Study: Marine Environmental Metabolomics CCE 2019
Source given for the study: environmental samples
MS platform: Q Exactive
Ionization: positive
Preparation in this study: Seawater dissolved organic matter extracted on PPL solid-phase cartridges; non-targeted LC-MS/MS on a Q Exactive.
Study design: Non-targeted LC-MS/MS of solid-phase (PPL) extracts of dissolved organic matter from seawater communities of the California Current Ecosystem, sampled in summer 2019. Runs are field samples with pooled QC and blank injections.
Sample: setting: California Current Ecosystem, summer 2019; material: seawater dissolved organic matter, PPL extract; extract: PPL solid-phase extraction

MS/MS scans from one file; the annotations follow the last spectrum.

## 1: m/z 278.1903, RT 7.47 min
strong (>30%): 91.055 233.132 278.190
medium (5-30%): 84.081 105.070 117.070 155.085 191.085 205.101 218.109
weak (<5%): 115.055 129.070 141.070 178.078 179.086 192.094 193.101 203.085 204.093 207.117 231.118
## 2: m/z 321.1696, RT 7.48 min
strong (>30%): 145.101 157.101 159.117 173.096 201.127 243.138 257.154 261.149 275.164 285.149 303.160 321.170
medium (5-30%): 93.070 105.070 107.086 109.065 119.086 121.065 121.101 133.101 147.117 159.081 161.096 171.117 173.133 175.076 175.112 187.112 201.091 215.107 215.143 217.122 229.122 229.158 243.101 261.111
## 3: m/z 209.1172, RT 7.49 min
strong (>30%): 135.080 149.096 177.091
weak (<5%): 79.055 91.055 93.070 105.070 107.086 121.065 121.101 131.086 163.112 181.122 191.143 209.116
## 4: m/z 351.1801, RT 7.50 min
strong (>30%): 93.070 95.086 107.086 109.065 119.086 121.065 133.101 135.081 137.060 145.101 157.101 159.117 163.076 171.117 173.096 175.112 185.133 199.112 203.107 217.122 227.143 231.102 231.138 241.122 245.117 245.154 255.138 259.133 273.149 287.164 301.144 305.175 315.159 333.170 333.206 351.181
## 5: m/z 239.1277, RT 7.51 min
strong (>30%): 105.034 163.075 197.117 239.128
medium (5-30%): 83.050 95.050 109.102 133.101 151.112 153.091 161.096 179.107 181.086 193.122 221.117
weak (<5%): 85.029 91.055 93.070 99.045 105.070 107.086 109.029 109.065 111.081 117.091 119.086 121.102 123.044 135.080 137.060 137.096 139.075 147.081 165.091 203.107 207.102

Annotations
1 (278.1903): C20H23N, seen as [M+H]+. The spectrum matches Amitriptyline, CN(C)CCC=C1c2ccccc2CCc2ccccc21 (MSI level 2). Compound class: Benzenoids / Dibenzocycloheptenes.
Peak formulas, by exact mass: 278.190 C20H24N+ (precursor); 233.132 C18H17+ (C2H7N lost); 218.109 C17H14+•; 207.117 C16H15+ (*C=C1c2ccccc2CCc2ccccc21); 205.101 C16H13+ (*C=C1c2ccccc2CCc2ccccc21); 193.101 C15H13+ (C5H11N lost); 191.085 C15H11+ (C5H13N lost); 179.086 C14H11+ (C6H13N lost); 155.085 C12H11+ (C8H13N lost); 141.070 C11H9+ (C9H15N lost); 129.070 C10H9+ (C10H15N lost); 117.070 C9H9+ (C11H15N lost); 115.055 C9H7+ (C11H17N lost); 105.070 C8H9+ (C12H15N lost); 91.055 C7H7+ benzyl/tropylium; 84.081 C5H10N+ (C15H14 lost)
2 (321.1696): The ion is C18H25O5+.
Peak formulas, by exact mass: 321.170 C18H25O5+ (precursor); 303.160 C18H23O4+ (H2O lost); 285.149 C18H21O3+ (2 H2O lost); 275.164 C17H23O3+ (CH2O2 lost); 261.149 C16H21O3+ (C2H4O2 lost); 257.154 C17H21O2+ (CH2O2 + H2O lost); 243.138 C16H19O2+ (C2H6O3 lost); 243.101 C15H15O3+ (C3H10O2 lost); 229.158 C16H21O+ (C2H4O4 lost); 229.122 C15H17O2+ (C3H8O3 lost); 217.122 C14H17O2+ (C4H8O3 lost); 215.143 C15H19O+ (C3H6O4 lost); 215.107 C14H15O2+ (C4H10O3 lost); 201.127 C14H17O+ (C4H8O4 lost); 201.091 C13H13O2+ (C5H12O3 lost); 187.112 C13H15O+ (C5H10O4 lost); 175.112 C12H15O+ (C6H10O4 lost); 175.076 C11H11O2+ (C7H14O3 lost); 173.133 C13H17+ (C5H8O5 lost); 173.096 C12H13O+ (C6H12O4 lost); 171.117 C13H15+ (C5H10O5 lost); 161.096 C11H13O+ (C7H12O4 lost); 159.117 C12H15+ (C6H10O5 lost); 159.081 C11H11O+ (C7H14O4 lost); 157.101 C12H13+ (C6H12O5 lost); 147.117 C11H15+ (C7H10O5 lost); 121.101 C9H13+; 121.065 C8H9O+; 119.086 C9H11+; 109.065 C7H9O+; 107.086 C8H11+; 105.070 C8H9+; 93.070 C7H9+
3 (209.1172): The ion is C12H17O3+.
Peak formulas, by exact mass: 209.116 C12H17O3+ (precursor); 177.091 C11H13O2+ (CH4O lost); 149.096 C10H13O+ (C2H4O2 lost); 135.080 C9H11O+ (C3H6O2 lost); 107.086 C8H11+ (C4H6O3 lost)
4 (351.1801): The ion is C19H27O6+.
Peak formulas, by exact mass: 351.181 C19H27O6+ (precursor); 333.170 C19H25O5+ (H2O lost); 315.159 C19H23O4+ (2 H2O lost); 305.175 C18H25O4+ (CH2O2 lost); 301.144 C18H21O4+ (CH6O2 lost); 287.164 C18H23O3+ (CH2O2 + H2O lost); 273.149 C17H21O3+ (C2H6O3 lost); 259.133 C16H19O3+ (C3H8O3 lost); 255.138 C17H19O2+ (C2H8O4 lost); 245.154 C16H21O2+ (C3H6O4 lost); 245.117 C15H17O3+ (C4H10O3 lost); 241.122 C16H17O2+ (C3H10O4 lost); 231.138 C15H19O2+ (C4H8O4 lost); 231.102 C14H15O3+ (C5H12O3 lost); 227.143 C16H19O+ (C3H8O5 lost); 217.122 C14H17O2+ (C5H10O4 lost); 203.107 C13H15O2+ (C6H12O4 lost); 199.112 C14H15O+ (C5H12O5 lost); 185.133 C14H17+ (C5H10O6 lost); 175.112 C12H15O+ (C7H12O5 lost); 173.096 C12H13O+ (C7H14O5 lost); 171.117 C13H15+ (C6H12O6 lost); 163.076 C10H11O2+ (C9H16O4 lost); 159.117 C12H15+ (C7H12O6 lost); 157.101 C12H13+ (C7H14O6 lost); 137.060 C8H9O2+; 135.081 C9H11O+; 121.065 C8H9O+; 119.086 C9H11+; 109.065 C7H9O+; 107.086 C8H11+; 95.086 C7H11+; 93.070 C7H9+
5 (239.1277): C13H19O4+; most likely C13H18O4 as [M+H]+. No structure assigned. Likely class: Benzene and substituted derivatives.
Peak formulas, by exact mass: 239.128 C13H19O4+ (precursor); 221.117 C13H17O3+ (H2O lost); 207.102 C12H15O3+ (CH4O lost); 197.117 C11H17O3+ (C2H2O lost); 193.122 C12H17O2+ (CH2O2 lost); 181.086 C10H13O3+ (C3H6O lost); 179.107 C11H15O2+ (C2H4O2 lost); 163.075 C10H11O2+ (C3H8O2 lost); 161.096 C11H13O+ (C2H6O3 lost); 153.091 C9H13O2+ (C4H6O2 lost); 151.112 C10H15O+ (C3H4O3 lost); 139.075 C8H11O2+ (C5H8O2 lost); 119.086 C9H11+ (C4H8O4 lost); 109.102 C8H13+ (C5H6O4 lost); 105.034 C7H5O+ (C6H14O3 lost); 95.050 C6H7O+ (C7H12O3 lost); 83.050 C5H7O+ (C8H12O3 lost)
